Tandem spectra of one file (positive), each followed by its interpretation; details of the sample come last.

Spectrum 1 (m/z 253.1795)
Vs (50-100%) at m/z 161.1323 [C12H17+].
S (15-50%) at m/z 85.0650 [C5H9O+], 92.0275, 105.0699 [C8H9+], 119.0852 [C9H11+], 189.1638 [C14H21+], 235.1693 [C15H23O2+].
M (4-15%) at m/z 81.0702 [C6H9+], 93.0700 [C7H9+], 95.0856 [C7H11+], 121.1011 [C9H13+], 123.0803 [C8H11O+], 133.1012 [C10H13+], 217.1588 [C15H21O+].
Annotation: Composition C15H25O3+; not identified further. Likely class: Prenol lipids.

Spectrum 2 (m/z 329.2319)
Vs (50-100%) at m/z 67.0548 [C5H7+], 71.0497 [C4H7O+], 79.0217, 79.0548 [C6H7+], 81.0703 [C6H9+], 91.0546 [C7H7+], 93.0702 [C7H9+], 107.0856 [C8H11+], 275.2003 [C18H27O2+], 293.2108 [C18H29O3+].
S (15-50%) at m/z 95.0860 [C7H11+], 133.1012 [C10H13+], 139.1116 [C9H15O+], 203.1277 [C10H19O4+].
Annotation: Composition C18H33O5+; not identified further.

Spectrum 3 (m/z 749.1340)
Vs (50-100%) at m/z 257.0449 [C14H9O5+], 286.0476 [C15H10O6+•], 287.0555 [C15H11O6+], 587.0833 [C30H19O13+].
S (15-50%) at m/z 153.0186 [C7H5O4+], 273.0399 [C14H9O6+], 301.0352 [C15H9O7+], 302.0427 [C15H10O7+•], 313.0347 [C16H9O7+].
M (4-15%) at m/z 85.0290 [C4H5O2+], 245.0451 [C13H9O5+], 269.0449 [C15H9O5+], 285.0405, 303.0498 [C15H11O7+].
Annotation: Composition C36H29O18+; not identified further. Likely class: Flavonoids.

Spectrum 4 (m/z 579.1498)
Vs (50-100%) at m/z 482.1006 [C28H18O8+•], 543.1290 [C30H23O10+].
S (15-50%) at m/z 525.1191 [C30H21O9+].
M (4-15%) at m/z 92.0283, 147.0444 [C9H7O2+], 175.0394 [C10H7O3+], 181.0500 [C9H9O4+], 187.0395 [C11H7O3+], 191.0345 [C10H7O4+], 219.0299, 311.0909 [C18H15O5+], 339.0882, 340.0578 [C18H12O7+•], 367.0822 [C20H15O7+].
Annotation: Likely formula C30H26O12 ([M+H]+, ion C30H27O12+).
Structure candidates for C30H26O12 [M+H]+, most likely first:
- COc1cc(O)c(C(=O)O)c(-c2c(C)cc(O)c(O)c2-c2c(O)c(O)cc(C)c2-c2cc(OC)cc(O)c2C(=O)O)c1 (0.15)
- COc1cc(C=CC(=O)O)cc(C(=Cc2cc(OC)c(O)c(-c3cc(C=CC(=O)O)cc(OC)c3O)c2)C(=O)O)c1O (0.13)
- not listed (0.72)

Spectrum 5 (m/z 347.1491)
Vs (50-100%) at m/z 347.1483 [precursor].
S (15-50%) at m/z 241.0857 [C15H13O3+], 287.0912 [C16H15O5+].
M (4-15%) at m/z 230.0919, 231.1019 [C14H15O3+], 285.1473, 301.1432 [C18H21O4+].
Annotation: Composition C19H23O6+; not identified further.
